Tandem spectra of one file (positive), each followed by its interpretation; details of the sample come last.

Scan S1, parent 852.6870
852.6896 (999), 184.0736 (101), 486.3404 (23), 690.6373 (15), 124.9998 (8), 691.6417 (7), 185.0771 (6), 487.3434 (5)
Level 3: PC O-42:4 | C50H94NO7P | [M+H]+. Only the total of carbons and double bonds is known. Eluted at 63.4 min.
Peak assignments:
852.6896 C50H95NO7P+ (precursor)
690.6373 C44H84NO4+
184.0736 C5H15NO4P+
124.9998 C2H6O4P+

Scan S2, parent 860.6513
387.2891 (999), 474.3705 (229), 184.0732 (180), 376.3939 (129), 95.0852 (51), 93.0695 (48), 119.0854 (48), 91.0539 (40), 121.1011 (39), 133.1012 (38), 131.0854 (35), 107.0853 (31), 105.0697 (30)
The ion is C51H91NO7P+. Likely class: Glycerophospholipids. Eluted at 63.7 min.
Peak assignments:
474.3705 C26H53NO4P+
387.2891 C25H39O3+
376.3939 C26H50N+
184.0732 C5H15NO4P+
119.0854 C9H11+
95.0852 C7H11+
93.0695 C7H9+
91.0539 C7H7+

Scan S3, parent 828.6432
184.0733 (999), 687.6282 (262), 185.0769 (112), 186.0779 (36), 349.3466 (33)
The ion is C47H91NO8P+. Eluted at 64.0 min.
Peak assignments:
687.6282 C45H83O4+
184.0733 C5H15NO4P+

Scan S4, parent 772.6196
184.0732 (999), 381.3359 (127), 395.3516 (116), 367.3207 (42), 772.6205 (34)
Lipid: PC O-36:2 (C44H86NO7P, [M+H]+). Only the total of carbons and double bonds is known. Eluted at 64.1 min.
Peak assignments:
772.6205 C44H87NO7P+ (precursor)
395.3516 C25H47O3+
381.3359 C24H45O3+
367.3207 C23H43O3+
184.0732 C5H15NO4P+

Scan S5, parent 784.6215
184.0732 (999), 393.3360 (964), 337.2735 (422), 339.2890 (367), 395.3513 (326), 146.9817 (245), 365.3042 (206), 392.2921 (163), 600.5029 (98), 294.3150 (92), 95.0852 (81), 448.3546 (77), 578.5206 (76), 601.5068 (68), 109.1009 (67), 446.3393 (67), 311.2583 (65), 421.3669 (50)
The ion is C45H87NO7P+. Likely class: Glycerophospholipids. Eluted at 64.1 min.
Peak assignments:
448.3546 C24H51NO4P+
446.3393 C24H49NO4P+
421.3669 C27H49O3+
395.3513 C25H47O3+
393.3360 C25H45O3+
392.2921 C20H43NO4P+
365.3042 C23H41O3+
339.2890 C21H39O3+
337.2735 C21H37O3+
311.2583 C19H35O3+
294.3150 C20H40N+
184.0732 C5H15NO4P+
109.1009 C8H13+
95.0852 C7H11+

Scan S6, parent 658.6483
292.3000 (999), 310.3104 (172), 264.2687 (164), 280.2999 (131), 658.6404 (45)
The ion is C44H84NO2+. Eluted at 65.5 min.
Peak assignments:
310.3104 C20H40NO+
292.3000 C20H38N+
280.2999 C19H38N+
264.2687 C18H34N+

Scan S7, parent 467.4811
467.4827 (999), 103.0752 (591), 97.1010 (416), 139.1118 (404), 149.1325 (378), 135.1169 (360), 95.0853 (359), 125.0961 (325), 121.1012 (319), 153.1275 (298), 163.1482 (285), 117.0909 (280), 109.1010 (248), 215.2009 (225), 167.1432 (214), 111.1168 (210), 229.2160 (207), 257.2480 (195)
Ion formula probably C31H63O2+. Eluted at 66.7 min.
Peak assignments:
467.4827 C31H63O2+ (precursor)
257.2480 C16H33O2+
229.2160 C14H29O2+
215.2009 C13H27O2+
167.1432 C11H19O+
163.1482 C12H19+
153.1275 C10H17O+
149.1325 C11H17+
139.1118 C9H15O+
135.1169 C10H15+
125.0961 C8H13O+
121.1012 C9H13+
117.0909 C6H13O2+
111.1168 C8H15+
109.1010 C8H13+
103.0752 C5H11O2+
97.1010 C7H13+
95.0853 C7H11+

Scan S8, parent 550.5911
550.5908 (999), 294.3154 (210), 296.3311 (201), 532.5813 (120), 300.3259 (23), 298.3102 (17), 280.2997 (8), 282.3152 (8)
The ion is C37H76NO+. Eluted at 66.9 min.
Peak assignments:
550.5908 C37H76NO+ (precursor)
532.5813 C37H74N+
300.3259 C19H42NO+
298.3102 C19H40NO+
296.3311 C20H42N+
294.3154 C20H40N+

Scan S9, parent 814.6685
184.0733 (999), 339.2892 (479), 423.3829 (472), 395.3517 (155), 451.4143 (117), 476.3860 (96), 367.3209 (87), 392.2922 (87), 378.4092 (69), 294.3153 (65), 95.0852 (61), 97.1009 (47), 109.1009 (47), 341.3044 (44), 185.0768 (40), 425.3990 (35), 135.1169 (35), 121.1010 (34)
The ion is C47H93NO7P+. Eluted at 67.1 min.
Peak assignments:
476.3860 C26H55NO4P+
451.4143 C29H55O3+
423.3829 C27H51O3+
395.3517 C25H47O3+
392.2922 C20H43NO4P+
378.4092 C26H52N+
367.3209 C23H43O3+
341.3044 C21H41O3+
339.2892 C21H39O3+
294.3153 C20H40N+
184.0733 C5H15NO4P+
109.1009 C8H13+
97.1009 C7H13+
95.0852 C7H11+

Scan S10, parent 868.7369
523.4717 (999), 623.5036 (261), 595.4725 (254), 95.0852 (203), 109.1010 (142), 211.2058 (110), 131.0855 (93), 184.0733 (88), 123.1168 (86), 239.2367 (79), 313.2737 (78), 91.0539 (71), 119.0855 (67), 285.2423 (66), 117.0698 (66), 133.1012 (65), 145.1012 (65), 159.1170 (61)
[M+NH4]+ of TG 52:6, C55H94O6 (rule-based lipid annotation). Sum composition; the individual chains are not resolved. Eluted at 69.2 min.
Peak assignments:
623.5036 C41H67O4+
595.4725 C39H63O4+
523.4717 C33H63O4+
313.2737 C19H37O3+
285.2423 C17H33O3+
239.2367 C16H31O+
211.2058 C14H27O+
159.1170 C12H15+
145.1012 C11H13+
133.1012 C10H13+
131.0855 C10H11+
123.1168 C9H15+
119.0855 C9H11+
117.0698 C9H9+
109.1010 C8H13+
95.0852 C7H11+
91.0539 C7H7+

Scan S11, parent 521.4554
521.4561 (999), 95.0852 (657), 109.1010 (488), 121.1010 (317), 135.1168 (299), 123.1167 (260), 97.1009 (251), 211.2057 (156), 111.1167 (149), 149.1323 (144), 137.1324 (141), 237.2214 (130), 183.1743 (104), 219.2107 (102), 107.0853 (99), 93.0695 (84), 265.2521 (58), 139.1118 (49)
The ion is C33H61O4+. Eluted at 69.6 min.
Peak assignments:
521.4561 C33H61O4+ (precursor)
265.2521 C18H33O+
237.2214 C16H29O+
219.2107 C16H27+
211.2057 C14H27O+
183.1743 C12H23O+
149.1323 C11H17+
139.1118 C9H15O+
137.1324 C10H17+
135.1168 C10H15+
123.1167 C9H15+
121.1010 C9H13+
111.1167 C8H15+
109.1010 C8H13+
107.0853 C8H11+
97.1009 C7H13+
95.0852 C7H11+
93.0695 C7H9+

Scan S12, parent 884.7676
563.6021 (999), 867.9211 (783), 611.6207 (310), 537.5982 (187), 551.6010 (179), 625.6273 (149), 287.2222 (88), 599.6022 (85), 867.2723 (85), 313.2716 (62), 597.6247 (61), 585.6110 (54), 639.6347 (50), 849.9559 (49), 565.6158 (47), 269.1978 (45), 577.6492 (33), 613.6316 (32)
The ion is C56H102NO6+. Eluted at 70.1 min.
Peak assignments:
625.6273 C44H81O+
537.5982 C37H77O+
287.2222 C16H31O4+

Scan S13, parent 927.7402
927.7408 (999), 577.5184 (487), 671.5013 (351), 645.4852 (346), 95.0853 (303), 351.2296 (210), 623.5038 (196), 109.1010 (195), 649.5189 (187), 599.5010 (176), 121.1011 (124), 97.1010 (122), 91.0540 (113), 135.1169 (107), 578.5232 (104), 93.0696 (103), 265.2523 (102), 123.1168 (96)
Ion formula probably C59H100NaO6+. Eluted at 70.2 min.
Peak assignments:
927.7408 C59H100NaO6+ (precursor)
671.5013 C43H68NaO4+
623.5038 C41H67O4+
351.2296 C22H32NaO2+
265.2523 C18H33O+
135.1169 C10H15+
123.1168 C9H15+
121.1011 C9H13+
109.1010 C8H13+
97.1010 C7H13+
95.0853 C7H11+
93.0696 C7H9+
91.0540 C7H7+

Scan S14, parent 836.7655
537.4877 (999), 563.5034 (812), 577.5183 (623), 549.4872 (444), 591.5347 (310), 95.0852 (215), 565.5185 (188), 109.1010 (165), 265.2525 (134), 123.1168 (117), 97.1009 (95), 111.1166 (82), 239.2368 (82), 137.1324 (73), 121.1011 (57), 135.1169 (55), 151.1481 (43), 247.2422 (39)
Lipid: TG 49:1 (C52H98O6, [M+NH4]+). Only the total of carbons and double bonds is known. Eluted at 70.6 min.
Peak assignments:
591.5347 C38H71O4+
577.5183 C37H69O4+
565.5185 C36H69O4+
563.5034 C36H67O4+
549.4872 C35H65O4+
537.4877 C34H65O4+
265.2525 C18H33O+
239.2368 C16H31O+
151.1481 C11H19+
137.1324 C10H17+
135.1169 C10H15+
123.1168 C9H15+
121.1011 C9H13+
111.1166 C8H15+
109.1010 C8H13+
97.1009 C7H13+
95.0852 C7H11+

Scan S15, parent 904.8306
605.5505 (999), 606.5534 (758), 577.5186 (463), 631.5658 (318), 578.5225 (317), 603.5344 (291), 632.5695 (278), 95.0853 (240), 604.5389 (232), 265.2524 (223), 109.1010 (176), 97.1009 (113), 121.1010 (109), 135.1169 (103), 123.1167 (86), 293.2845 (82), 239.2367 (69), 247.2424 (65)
triacylglycerol; TG 54:2; C57H106O6; [M+NH4]+. Eluted at 71.7 min.
Peak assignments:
631.5658 C41H75O4+
605.5505 C39H73O4+
603.5344 C39H71O4+
577.5186 C37H69O4+
293.2845 C20H37O+
265.2524 C18H33O+
247.2424 C18H31+
239.2367 C16H31O+
135.1169 C10H15+
123.1167 C9H15+
121.1010 C9H13+
109.1010 C8H13+
97.1009 C7H13+
95.0853 C7H11+

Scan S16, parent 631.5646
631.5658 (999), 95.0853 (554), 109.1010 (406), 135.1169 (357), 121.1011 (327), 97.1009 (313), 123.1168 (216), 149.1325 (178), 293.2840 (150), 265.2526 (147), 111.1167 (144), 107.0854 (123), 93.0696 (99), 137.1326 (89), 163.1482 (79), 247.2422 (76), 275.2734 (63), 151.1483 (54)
The ion is C41H75O4+. Eluted at 72.0 min.
Peak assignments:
631.5658 C41H75O4+ (precursor)
293.2840 C20H37O+
275.2734 C20H35+
265.2526 C18H33O+
247.2422 C18H31+
163.1482 C12H19+
151.1483 C11H19+
149.1325 C11H17+
137.1326 C10H17+
135.1169 C10H15+
123.1168 C9H15+
121.1011 C9H13+
111.1167 C8H15+
109.1010 C8H13+
107.0854 C8H11+
97.1009 C7H13+
95.0853 C7H11+
93.0696 C7H9+

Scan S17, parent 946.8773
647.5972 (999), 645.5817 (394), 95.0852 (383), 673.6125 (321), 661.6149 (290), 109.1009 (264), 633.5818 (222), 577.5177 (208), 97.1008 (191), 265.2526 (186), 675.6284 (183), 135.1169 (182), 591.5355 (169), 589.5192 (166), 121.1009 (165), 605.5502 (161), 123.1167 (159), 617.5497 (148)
The ion is C60H116NO6+. Eluted at 72.9 min.
Peak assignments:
675.6284 C44H83O4+
673.6125 C44H81O4+
661.6149 C43H81O4+
647.5972 C42H79O4+
645.5817 C42H77O4+
633.5818 C41H77O4+
617.5497 C40H73O4+
605.5502 C39H73O4+
591.5355 C38H71O4+
589.5192 C38H69O4+
577.5177 C37H69O4+
265.2526 C18H33O+
135.1169 C10H15+
123.1167 C9H15+
121.1009 C9H13+
109.1009 C8H13+
97.1008 C7H13+
95.0852 C7H11+

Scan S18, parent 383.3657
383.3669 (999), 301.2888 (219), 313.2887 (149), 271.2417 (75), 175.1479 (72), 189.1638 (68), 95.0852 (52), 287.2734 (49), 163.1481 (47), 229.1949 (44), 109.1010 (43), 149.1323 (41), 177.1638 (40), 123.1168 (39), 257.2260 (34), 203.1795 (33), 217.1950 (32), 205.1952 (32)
The ion is C28H47+. Likely class: Steroids and steroid derivatives. Eluted at 73.7 min.
Peak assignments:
383.3669 C28H47+ (precursor)
313.2887 C23H37+
301.2888 C22H37+
287.2734 C21H35+
271.2417 C20H31+
257.2260 C19H29+
229.1949 C17H25+
217.1950 C16H25+
205.1952 C15H25+
203.1795 C15H23+
189.1638 C14H21+
177.1638 C13H21+
175.1479 C13H19+
163.1481 C12H19+
149.1323 C11H17+
123.1168 C9H15+
109.1010 C8H13+
95.0852 C7H11+

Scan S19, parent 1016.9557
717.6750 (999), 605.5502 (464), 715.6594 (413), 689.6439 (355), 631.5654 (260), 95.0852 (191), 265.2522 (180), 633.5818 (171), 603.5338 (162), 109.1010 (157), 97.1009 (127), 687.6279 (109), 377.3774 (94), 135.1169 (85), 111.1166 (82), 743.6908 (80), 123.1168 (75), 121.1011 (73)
[M+NH4]+ of TG 62:2, C65H122O6 (rule-based lipid annotation). Only the total of carbons and double bonds is known. Eluted at 74.1 min.
Peak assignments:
743.6908 C49H91O4+
717.6750 C47H89O4+
715.6594 C47H87O4+
689.6439 C45H85O4+
687.6279 C45H83O4+
633.5818 C41H77O4+
631.5654 C41H75O4+
605.5502 C39H73O4+
603.5338 C39H71O4+
377.3774 C26H49O+
265.2522 C18H33O+
135.1169 C10H15+
123.1168 C9H15+
121.1011 C9H13+
111.1166 C8H15+
109.1010 C8H13+
97.1009 C7H13+
95.0852 C7H11+

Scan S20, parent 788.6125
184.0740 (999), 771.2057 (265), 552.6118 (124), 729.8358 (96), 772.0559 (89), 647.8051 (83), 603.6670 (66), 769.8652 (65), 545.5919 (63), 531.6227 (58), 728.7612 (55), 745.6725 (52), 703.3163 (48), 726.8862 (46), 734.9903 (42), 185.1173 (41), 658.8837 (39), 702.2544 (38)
[M+H]+ of PC 36:1, C44H86NO8P (rule-based lipid annotation). Eluted at 80.4 min.
Peak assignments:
185.1173 C10H17O3+
184.0740 C5H15NO4P+

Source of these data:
Species: Homo sapiens
Instrument: LTQ Orbitrap Velos
Time: 12 hours
Method: lipidomics, positive mode
Material: Calu-3 2B4 cells
Treatment: MERS-CoV expressing RFP infection
Project: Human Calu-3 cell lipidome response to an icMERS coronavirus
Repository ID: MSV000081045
